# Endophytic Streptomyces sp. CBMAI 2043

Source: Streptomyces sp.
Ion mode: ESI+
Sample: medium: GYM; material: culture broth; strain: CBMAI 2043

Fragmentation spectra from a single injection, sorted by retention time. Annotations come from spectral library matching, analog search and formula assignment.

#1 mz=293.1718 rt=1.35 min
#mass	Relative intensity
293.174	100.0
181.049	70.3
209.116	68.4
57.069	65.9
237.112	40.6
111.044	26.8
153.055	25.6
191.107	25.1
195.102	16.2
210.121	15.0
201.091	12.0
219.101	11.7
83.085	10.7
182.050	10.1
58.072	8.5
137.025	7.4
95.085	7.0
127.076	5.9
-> Ion C17H25O4+; neutral C17H24O4, RDBE 6; structure open.
Assigned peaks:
- 57.069 = C4H9+
- 83.085 = C6H11+
- 95.085 = C7H11+
- 111.044 = C6H7O2+
- 127.076 = C7H11O2+
- 153.055 = C8H9O3+
- 181.049 = C9H9O4+
- 191.107 = C12H15O2+
- 195.102 = C11H15O3+ loss of C6H10O
- 209.116 = C12H17O3+ loss of C5H8O
- 219.101 = C13H15O3+ loss of C4H10O
- 237.112 = C13H17O4+ loss of C4H8
- 293.174 = C17H25O4+ (precursor)

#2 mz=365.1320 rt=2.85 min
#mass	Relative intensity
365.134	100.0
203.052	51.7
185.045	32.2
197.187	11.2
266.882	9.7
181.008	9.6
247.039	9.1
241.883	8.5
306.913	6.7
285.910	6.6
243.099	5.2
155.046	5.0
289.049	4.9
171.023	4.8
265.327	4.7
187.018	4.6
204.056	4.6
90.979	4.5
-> No confident match or formula.

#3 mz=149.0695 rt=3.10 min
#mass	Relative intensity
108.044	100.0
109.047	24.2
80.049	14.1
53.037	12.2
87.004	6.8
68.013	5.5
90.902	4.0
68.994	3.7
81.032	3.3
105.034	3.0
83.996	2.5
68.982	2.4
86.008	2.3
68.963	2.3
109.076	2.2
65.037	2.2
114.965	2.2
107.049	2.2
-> Composition C8H9N2O+; not identified further.
Assigned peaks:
- 68.013 = C3H2NO+ loss of C5H7N
- 80.049 = C5H6N+ loss of C3H3NO
- 108.044 = C6H6NO+ loss of C2H3N

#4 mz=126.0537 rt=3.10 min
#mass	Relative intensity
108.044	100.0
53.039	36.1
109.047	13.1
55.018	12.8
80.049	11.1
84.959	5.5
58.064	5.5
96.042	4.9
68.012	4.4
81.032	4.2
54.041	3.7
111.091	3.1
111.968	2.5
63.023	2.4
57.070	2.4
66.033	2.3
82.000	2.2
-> C6H8NO2+; most likely C6H7NO2 as [M+H]+. No structure assigned.
Assigned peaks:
- 53.039 = C4H5+ loss of C2H3NO2
- 55.018 = C3H3O+ loss of C3H5NO
- 80.049 = C5H6N+ loss of CH2O2
- 108.044 = C6H6NO+ loss of H2O

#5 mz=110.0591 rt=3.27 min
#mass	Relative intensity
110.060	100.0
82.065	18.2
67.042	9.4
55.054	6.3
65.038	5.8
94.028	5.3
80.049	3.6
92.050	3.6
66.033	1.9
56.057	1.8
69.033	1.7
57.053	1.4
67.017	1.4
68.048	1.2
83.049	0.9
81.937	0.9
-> C6H8NO+; most likely C6H7NO as [M+H]+. No structure assigned.
Assigned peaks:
- 55.054 = C4H7+ loss of C2HNO
- 65.038 = C5H5+ loss of CH3NO
- 66.033 = C4H4N+ loss of C2H4O
- 67.017 = C4H3O+ loss of C2H5N
- 69.033 = C4H5O+ loss of C2H3N
- 80.049 = C5H6N+ loss of CH2O
- 82.065 = C5H8N+ loss of CO
- 83.049 = C5H7O+ loss of HCN
- 92.050 = C6H6N+ loss of H2O
- 94.028 = C5H4NO+ loss of CH4
- 110.060 = C6H8NO+ (precursor)
Candidates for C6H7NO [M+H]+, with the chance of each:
- 3-Hydroxy-2-methylpyridine, Cc1ncccc1O (0.28)
- 6-Methyl-3-hydroxypyridine, Cc1ccc(O)cn1 (0.04)
- something else (0.68)

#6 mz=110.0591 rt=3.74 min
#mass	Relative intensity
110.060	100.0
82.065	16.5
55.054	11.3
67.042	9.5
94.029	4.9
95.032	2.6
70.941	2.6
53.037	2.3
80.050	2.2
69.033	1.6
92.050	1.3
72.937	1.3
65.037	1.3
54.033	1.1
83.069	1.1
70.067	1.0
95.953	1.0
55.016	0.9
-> C6H8NO+; most likely C6H7NO as [M+H]+. No structure assigned.
Assigned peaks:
- 54.033 = C3H4N+ loss of C3H4O
- 55.054 = C4H7+ loss of C2HNO
- 69.033 = C4H5O+ loss of C2H3N
- 80.050 = C5H6N+ loss of CH2O
- 82.065 = C5H8N+ loss of CO
- 92.050 = C6H6N+ loss of H2O
- 94.029 = C5H4NO+ loss of CH4
- 110.060 = C6H8NO+ (precursor)
Candidates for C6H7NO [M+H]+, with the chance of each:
- 3-Hydroxy-2-methylpyridine, Cc1ncccc1O (0.28)
- 6-Methyl-3-hydroxypyridine, Cc1ccc(O)cn1 (0.04)
- something else (0.68)

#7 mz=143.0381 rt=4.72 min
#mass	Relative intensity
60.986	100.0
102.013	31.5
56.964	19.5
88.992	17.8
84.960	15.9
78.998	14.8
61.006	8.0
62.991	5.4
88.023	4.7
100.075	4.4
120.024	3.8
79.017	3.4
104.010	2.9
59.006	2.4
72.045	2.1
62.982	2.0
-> Unknown.

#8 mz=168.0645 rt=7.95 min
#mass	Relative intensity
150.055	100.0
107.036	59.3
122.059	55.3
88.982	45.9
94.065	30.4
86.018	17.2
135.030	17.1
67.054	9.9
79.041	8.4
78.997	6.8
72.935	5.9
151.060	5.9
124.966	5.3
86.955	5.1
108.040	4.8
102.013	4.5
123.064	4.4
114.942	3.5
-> C8H10NO3+; most likely C8H9NO3 as [M+H]+. No structure assigned.
Assigned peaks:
- 67.054 = C5H7+
- 94.065 = C6H8N+ loss of C2H2O3
- 107.036 = C6H5NO+•
- 122.059 = C7H8NO+ loss of CH2O2
- 135.030 = C7H5NO2+•
- 150.055 = C8H8NO2+ loss of H2O
Candidates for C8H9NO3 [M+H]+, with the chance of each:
- 2-Amino-3-methoxybenzoic acid, COc1cccc(C(=O)O)c1N (0.23)
- something else (0.77)

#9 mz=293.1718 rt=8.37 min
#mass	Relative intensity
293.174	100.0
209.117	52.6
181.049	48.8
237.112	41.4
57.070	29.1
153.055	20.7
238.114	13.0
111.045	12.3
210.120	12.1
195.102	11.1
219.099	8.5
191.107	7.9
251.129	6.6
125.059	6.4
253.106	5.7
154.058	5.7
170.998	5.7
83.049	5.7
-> Formula C17H24O4 ([M+H]+), rings plus double bonds: 6. No structure assigned.
Assigned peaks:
- 57.070 = C4H9+
- 83.049 = C5H7O+
- 111.045 = C6H7O2+
- 125.059 = C7H9O2+
- 153.055 = C8H9O3+
- 181.049 = C9H9O4+
- 191.107 = C12H15O2+
- 195.102 = C11H15O3+ loss of C6H10O
- 209.117 = C12H17O3+ loss of C5H8O
- 237.112 = C13H17O4+ loss of C4H8
- 251.129 = C14H19O4+ loss of C3H6
- 293.174 = C17H25O4+ (precursor)

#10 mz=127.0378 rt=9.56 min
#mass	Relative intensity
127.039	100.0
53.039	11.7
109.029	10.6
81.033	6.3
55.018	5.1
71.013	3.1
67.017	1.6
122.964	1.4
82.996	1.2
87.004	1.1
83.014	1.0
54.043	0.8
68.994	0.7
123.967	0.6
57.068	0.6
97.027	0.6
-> Composition C6H7O3+; not identified further.
Assigned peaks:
- 53.039 = C4H5+ loss of C2H2O3
- 55.018 = C3H3O+ loss of C3H4O2
- 67.017 = C4H3O+ loss of C2H4O2
- 71.013 = C3H3O2+ loss of C3H4O
- 81.033 = C5H5O+ loss of CH2O2
- 83.014 = C4H3O2+ loss of C2H4O
- 109.029 = C6H5O2+ loss of H2O
- 127.039 = C6H7O3+ (precursor)

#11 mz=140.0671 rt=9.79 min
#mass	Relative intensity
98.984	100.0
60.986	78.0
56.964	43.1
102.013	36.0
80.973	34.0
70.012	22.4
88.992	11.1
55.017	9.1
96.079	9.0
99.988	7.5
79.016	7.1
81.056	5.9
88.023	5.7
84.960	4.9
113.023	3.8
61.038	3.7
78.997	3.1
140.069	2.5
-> Not annotated.

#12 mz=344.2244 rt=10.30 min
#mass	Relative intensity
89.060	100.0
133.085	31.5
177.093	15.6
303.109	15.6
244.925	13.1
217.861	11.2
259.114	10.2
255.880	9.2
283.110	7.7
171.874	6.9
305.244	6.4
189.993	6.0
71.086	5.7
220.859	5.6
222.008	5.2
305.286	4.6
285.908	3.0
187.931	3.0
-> [M+NH4]+ of C14H30O8: heptaethylene glycol, OCCOCCOCCOCCOCCOCCOCCO.
Assigned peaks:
- 71.086 = C5H11+
- 89.060 = C4H9O2+
- 133.085 = C6H13O3+
Candidates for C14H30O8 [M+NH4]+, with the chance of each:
- heptaethylene glycol, OCCOCCOCCOCCOCCOCCOCCO (0.95)
- something else (0.05)

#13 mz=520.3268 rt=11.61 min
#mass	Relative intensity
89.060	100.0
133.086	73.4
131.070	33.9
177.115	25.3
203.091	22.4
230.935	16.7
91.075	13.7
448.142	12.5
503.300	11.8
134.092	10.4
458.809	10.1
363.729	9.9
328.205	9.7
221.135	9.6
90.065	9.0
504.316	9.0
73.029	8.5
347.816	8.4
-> Composition C22H50NO12+; not identified further.
Assigned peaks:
- 73.029 = C3H5O2+
- 89.060 = C4H9O2+
- 91.075 = C4H11O2+
- 131.070 = C6H11O3+
- 133.086 = C6H13O3+
- 177.115 = C11H15NO+•
- 203.091 = C9H15O5+

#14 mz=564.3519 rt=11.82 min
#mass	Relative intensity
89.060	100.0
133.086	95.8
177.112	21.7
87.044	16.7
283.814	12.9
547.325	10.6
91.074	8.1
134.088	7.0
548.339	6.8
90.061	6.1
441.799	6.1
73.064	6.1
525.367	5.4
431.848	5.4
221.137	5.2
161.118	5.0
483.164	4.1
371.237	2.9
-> [M+NH4]+ of C24H50O13: dodecaethylene glycol, OCCOCCOCCOCCOCCOCCOCCOCCOCCOCCOCCOCCO. Likely class: Organooxygen compounds.
Assigned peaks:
- 73.064 = C4H9O+
- 87.044 = C4H7O2+
- 89.060 = C4H9O2+
- 91.074 = C4H11O2+
- 133.086 = C6H13O3+
- 161.118 = C8H17O3+
- 177.112 = C8H17O4+
- 221.137 = C10H21O5+
Candidates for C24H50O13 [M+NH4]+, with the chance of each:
- dodecaethylene glycol, OCCOCCOCCOCCOCCOCCOCCOCCOCCOCCOCCOCCO (0.94)
- something else (0.06)

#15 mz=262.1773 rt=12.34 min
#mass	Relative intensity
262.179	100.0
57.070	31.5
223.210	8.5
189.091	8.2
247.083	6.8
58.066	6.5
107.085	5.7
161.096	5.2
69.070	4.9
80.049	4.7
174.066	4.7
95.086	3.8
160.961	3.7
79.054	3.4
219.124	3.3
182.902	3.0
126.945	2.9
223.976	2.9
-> Composition C16H24NO2+; not identified further.
Assigned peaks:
- 57.070 = C4H9+
- 58.066 = C3H8N+
- 69.070 = C5H9+
- 79.054 = C6H7+
- 80.049 = C5H6N+
- 95.086 = C7H11+
- 107.085 = C8H11+
- 161.096 = C11H13O+
- 189.091 = C12H13O2+ loss of C4H11N
- 262.179 = C16H24NO2+ (precursor)

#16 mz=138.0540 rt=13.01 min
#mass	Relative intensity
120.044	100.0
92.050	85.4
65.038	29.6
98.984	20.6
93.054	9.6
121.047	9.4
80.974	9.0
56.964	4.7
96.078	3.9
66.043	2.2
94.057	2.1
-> Putatively 2-Aminobenzoic acid (C7H7NO2, [M+H]+): c1(N)ccccc1C(=O)O.
Assigned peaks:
- 65.038 = C5H5+ loss of C2H3NO2
- 92.050 = C6H6N+ loss of CH2O2
- 120.044 = C7H6NO+ loss of H2O

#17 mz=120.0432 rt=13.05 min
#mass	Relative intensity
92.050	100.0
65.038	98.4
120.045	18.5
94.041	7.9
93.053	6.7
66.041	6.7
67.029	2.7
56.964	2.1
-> Composition C7H6NO+; not identified further.
Assigned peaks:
- 65.038 = C5H5+ loss of C2HNO
- 92.050 = C6H6N+ loss of CO
- 120.045 = C7H6NO+ (precursor)

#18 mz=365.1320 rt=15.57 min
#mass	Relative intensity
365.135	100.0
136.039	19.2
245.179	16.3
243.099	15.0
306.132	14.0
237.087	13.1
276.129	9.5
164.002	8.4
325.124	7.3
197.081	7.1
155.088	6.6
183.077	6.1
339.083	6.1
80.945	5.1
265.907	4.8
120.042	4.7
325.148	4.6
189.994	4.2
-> No confident match or formula.

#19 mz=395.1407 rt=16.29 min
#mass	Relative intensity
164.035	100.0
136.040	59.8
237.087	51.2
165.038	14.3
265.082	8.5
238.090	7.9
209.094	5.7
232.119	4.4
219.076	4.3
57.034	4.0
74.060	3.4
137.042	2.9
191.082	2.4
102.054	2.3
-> C18H23N2O8+; most likely C18H22N2O8 as [M+H]+. No structure assigned.
Assigned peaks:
- 136.040 = C7H6NO2+
- 164.035 = C8H6NO3+
- 219.076 = C11H11N2O3+
- 237.087 = C11H13N2O4+
- 265.082 = C12H13N2O5+
Candidates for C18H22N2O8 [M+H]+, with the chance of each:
- CC1OC(=O)C(C)C(O)C(C)OC(=O)C1NC(=O)c1cccc(NC=O)c1O (0.48)
- CCC1C(=O)OC(C)C(NC(=O)c2cccc(NC=O)c2O)C(=O)OCC1O (in silico) (0.04)
- something else (0.48)

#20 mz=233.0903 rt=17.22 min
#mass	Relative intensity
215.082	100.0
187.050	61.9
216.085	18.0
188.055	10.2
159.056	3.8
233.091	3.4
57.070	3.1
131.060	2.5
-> Neutral formula C12H12N2O3 ([M+H]+); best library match nalidixic acid, SMILES CCn1cc(C(=O)O)c(=O)c2ccc(C)nc21.
Assigned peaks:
- 131.060 = C8H7N2+
- 159.056 = C9H7N2O+ loss of C3H6O2
- 187.050 = C10H7N2O2+ loss of C2H6O
- 215.082 = C12H11N2O2+ loss of H2O
- 233.091 = C12H13N2O3+ (precursor)

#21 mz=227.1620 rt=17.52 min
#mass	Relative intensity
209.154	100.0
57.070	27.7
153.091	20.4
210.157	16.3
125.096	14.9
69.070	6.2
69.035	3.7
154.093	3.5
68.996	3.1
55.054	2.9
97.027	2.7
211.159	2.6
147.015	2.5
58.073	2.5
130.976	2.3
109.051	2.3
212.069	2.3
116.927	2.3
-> C13H23O3+; most likely C13H22O3 as [M+H]+. No structure assigned.
Assigned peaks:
- 57.070 = C4H9+
- 69.070 = C5H9+
- 125.096 = C8H13O+
- 153.091 = C9H13O2+ loss of C4H10O
- 209.154 = C13H21O2+ loss of H2O

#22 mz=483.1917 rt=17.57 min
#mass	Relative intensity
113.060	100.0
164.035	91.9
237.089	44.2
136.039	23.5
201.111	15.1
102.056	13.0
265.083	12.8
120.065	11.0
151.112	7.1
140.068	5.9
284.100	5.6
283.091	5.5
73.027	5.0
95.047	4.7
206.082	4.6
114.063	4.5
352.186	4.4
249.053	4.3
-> C22H31N2O10+; most likely C22H30N2O10 as [M+H]+. No structure assigned.
Assigned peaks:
- 102.056 = C4H8NO2+
- 113.060 = C6H9O2+
- 120.065 = C4H10NO3+
- 136.039 = C7H6NO2+
- 151.112 = C10H15O+
- 164.035 = C8H6NO3+
- 206.082 = C11H12NO3+
- 249.053 = C16H9O3+
- 265.083 = C12H13N2O5+
- 283.091 = C12H15N2O6+

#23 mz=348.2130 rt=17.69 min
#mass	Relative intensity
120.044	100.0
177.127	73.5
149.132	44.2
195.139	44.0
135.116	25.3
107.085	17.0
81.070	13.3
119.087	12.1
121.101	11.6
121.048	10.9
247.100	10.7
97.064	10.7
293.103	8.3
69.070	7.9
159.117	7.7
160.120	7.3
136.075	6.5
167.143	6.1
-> C20H30NO4+; most likely C20H29NO4 as [M+H]+. No structure assigned.
Assigned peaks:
- 69.070 = C5H9+
- 81.070 = C6H9+
- 97.064 = C6H9O+
- 107.085 = C8H11+
- 120.044 = C7H6NO+
- 121.101 = C9H13+
- 135.116 = C10H15+
- 136.075 = C8H10NO+
- 149.132 = C11H17+
- 159.117 = C12H15+
- 167.143 = C11H19O+
- 177.127 = C12H17O+

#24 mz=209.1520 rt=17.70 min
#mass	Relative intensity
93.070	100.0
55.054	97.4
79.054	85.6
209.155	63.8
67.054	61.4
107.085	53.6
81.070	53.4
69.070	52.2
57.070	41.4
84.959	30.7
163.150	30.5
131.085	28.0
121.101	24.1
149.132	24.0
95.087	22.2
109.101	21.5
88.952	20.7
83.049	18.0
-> Composition C13H21O2+; not identified further.
Assigned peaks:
- 55.054 = C4H7+
- 57.070 = C4H9+
- 67.054 = C5H7+
- 69.070 = C5H9+
- 79.054 = C6H7+
- 81.070 = C6H9+
- 83.049 = C5H7O+
- 93.070 = C7H9+
- 107.085 = C8H11+
- 109.101 = C8H13+
- 121.101 = C9H13+ loss of C4H8O2
- 131.085 = C10H11+ loss of C3H10O2
- 149.132 = C11H17+ loss of C2H4O2
- 209.155 = C13H21O2+ (precursor)

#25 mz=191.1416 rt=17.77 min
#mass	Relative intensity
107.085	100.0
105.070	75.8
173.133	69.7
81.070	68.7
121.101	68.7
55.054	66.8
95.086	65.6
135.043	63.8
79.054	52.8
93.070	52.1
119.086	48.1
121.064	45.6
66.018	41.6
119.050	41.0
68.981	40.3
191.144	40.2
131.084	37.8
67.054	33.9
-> Composition C13H19O+; not identified further.
Assigned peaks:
- 55.054 = C4H7+
- 67.054 = C5H7+
- 79.054 = C6H7+
- 81.070 = C6H9+
- 93.070 = C7H9+ loss of C6H10O
- 95.086 = C7H11+ loss of C6H8O
- 105.070 = C8H9+ loss of C5H10O
- 107.085 = C8H11+ loss of C5H8O
- 119.050 = C8H7O+ loss of C5H12
- 119.086 = C9H11+ loss of C4H8O
- 121.064 = C8H9O+ loss of C5H10
- 121.101 = C9H13+ loss of C4H6O
- 173.133 = C13H17+ loss of H2O
- 191.144 = C13H19O+ (precursor)

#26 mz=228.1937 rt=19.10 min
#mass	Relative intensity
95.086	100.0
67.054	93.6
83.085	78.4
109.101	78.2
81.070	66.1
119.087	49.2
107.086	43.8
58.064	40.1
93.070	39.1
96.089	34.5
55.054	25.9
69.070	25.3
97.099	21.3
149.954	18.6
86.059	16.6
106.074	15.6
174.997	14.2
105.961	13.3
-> Composition C13H26NO2+; not identified further.
Assigned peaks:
- 55.054 = C4H7+
- 58.064 = C3H8N+
- 67.054 = C5H7+
- 69.070 = C5H9+
- 81.070 = C6H9+
- 83.085 = C6H11+
- 93.070 = C7H9+
- 95.086 = C7H11+
- 107.086 = C8H11+
- 109.101 = C8H13+

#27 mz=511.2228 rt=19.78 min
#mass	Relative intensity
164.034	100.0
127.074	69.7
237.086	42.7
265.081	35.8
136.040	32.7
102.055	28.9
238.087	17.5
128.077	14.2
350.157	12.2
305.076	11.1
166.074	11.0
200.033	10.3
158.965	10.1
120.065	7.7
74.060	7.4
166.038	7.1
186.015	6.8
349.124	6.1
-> C24H35N2O10+; most likely C24H34N2O10 as [M+H]+. No structure assigned.
Assigned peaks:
- 74.060 = C3H8NO+
- 102.055 = C4H8NO2+
- 120.065 = C4H10NO3+
- 136.040 = C7H6NO2+
- 164.034 = C8H6NO3+
- 166.074 = C8H10N2O2+•
- 237.086 = C11H13N2O4+
- 265.081 = C12H13N2O5+
- 305.076 = C14H13N2O6+
- 349.124 = C13H21N2O9+
Candidates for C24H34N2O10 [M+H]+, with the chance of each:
- CCC(C)C(=O)OC(C(C)OC(=O)C(NC(=O)c1cccc(NC=O)c1O)C(C)O)C(CC)C(=O)O (in silico) (0.15)
- Antimycin B1, CC(C)CCC(=O)OC(C(C)OC(=O)C(NC(=O)c1cccc(NC=O)c1O)C(C)O)C(C)C(=O)O (0.11)
- something else (0.74)

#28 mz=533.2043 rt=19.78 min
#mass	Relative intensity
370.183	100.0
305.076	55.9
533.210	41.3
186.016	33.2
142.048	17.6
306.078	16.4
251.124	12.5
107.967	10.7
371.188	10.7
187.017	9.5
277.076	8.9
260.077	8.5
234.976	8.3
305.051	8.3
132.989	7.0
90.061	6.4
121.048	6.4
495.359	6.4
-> C24H34N2NaO10+; most likely C24H34N2O10 as [M+Na]+. No structure assigned. Likely class: Benzene and substituted derivatives.
Assigned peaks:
- 142.048 = C4H9NNaO3+
- 186.016 = C8H5NNaO3+
- 251.124 = C9H19N2O6+
- 260.077 = C10H14NO7+
- 305.051 = C11H13O10+
- 370.183 = C16H29NNaO7+
- 533.210 = C24H34N2NaO10+ (precursor)
Candidates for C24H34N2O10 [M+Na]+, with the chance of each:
- CCC(C)C(=O)OC(C(C)OC(=O)C(NC(=O)c1cccc(NC=O)c1O)C(C)O)C(CC)C(=O)O (in silico) (0.09)
- Antimycin B1, CC(C)CCC(=O)OC(C(C)OC(=O)C(NC(=O)c1cccc(NC=O)c1O)C(C)O)C(C)C(=O)O (0.09)
- something else (0.82)

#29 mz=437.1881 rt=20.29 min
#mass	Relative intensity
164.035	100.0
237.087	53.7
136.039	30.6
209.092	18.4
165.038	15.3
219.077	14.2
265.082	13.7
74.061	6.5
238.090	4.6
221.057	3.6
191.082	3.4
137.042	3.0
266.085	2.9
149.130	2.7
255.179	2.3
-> C21H29N2O8+; most likely C21H28N2O8 as [M+H]+. No structure assigned. Likely class: Benzene and substituted derivatives.
Assigned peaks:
- 136.039 = C7H6NO2+
- 164.035 = C8H6NO3+
- 209.092 = C10H13N2O3+
- 219.077 = C11H11N2O3+
- 237.087 = C11H13N2O4+
- 265.082 = C12H13N2O5+
Candidates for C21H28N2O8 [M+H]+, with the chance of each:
- Deisovalerylblastmycin, CCCCC1C(=O)OC(C)C(NC(=O)c2cccc(NC=O)c2O)C(=O)OC(C)C1O (0.49)
- something else (0.51)

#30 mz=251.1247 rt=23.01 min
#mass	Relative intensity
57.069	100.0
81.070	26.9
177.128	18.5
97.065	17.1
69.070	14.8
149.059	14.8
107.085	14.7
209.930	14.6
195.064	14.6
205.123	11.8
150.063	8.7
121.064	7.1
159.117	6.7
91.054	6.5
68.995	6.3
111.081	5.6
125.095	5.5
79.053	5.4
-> C14H19O4+; most likely C14H18O4 as [M+H]+. No structure assigned.
Assigned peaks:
- 57.069 = C4H9+
- 69.070 = C5H9+
- 79.053 = C6H7+
- 81.070 = C6H9+
- 91.054 = C7H7+
- 97.065 = C6H9O+
- 107.085 = C8H11+
- 111.081 = C7H11O+
- 149.059 = C9H9O2+
- 159.117 = C12H15+ loss of C2H4O4
- 177.128 = C12H17O+ loss of C2H2O3
Candidates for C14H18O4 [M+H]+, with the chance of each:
- 3,6-ditert-butylfuro[3,2-b]furan-2,5-dione, CC(C)(C)C1=C2OC(=O)C(C(C)(C)C)=C2OC1=O (0.09)
- 1,4-ditert-butylfuro[3,4-c]furan-3,6-dione, CC(C)(C)C1=C2C(=O)OC(C(C)(C)C)=C2C(=O)O1 (0.07)
- C=CC1(C)COC(=O)C12OC(C(C)CC)=CC2=O (0.06)
- something else (0.78)

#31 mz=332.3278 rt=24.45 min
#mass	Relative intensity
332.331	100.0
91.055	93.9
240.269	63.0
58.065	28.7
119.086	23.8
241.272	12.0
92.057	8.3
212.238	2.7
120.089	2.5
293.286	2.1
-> [M]+ of C23H42N: Benzyl-dimethyl-tetradecylammonium, CCCCCCCCCCCCCC[N+](C)(C)Cc1ccccc1, or an isomer much like it.
Assigned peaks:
- 58.065 = C3H8N+
- 91.055 = C7H7+
- 119.086 = C9H11+
- 240.269 = C16H34N+ loss of C7H8
- 332.331 = C23H42N+ (precursor)
Candidates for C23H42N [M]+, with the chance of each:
- Benzyl-dimethyl-tetradecylammonium, CCCCCCCCCCCCCC[N+](C)(C)Cc1ccccc1 (0.96)
- something else (0.04)
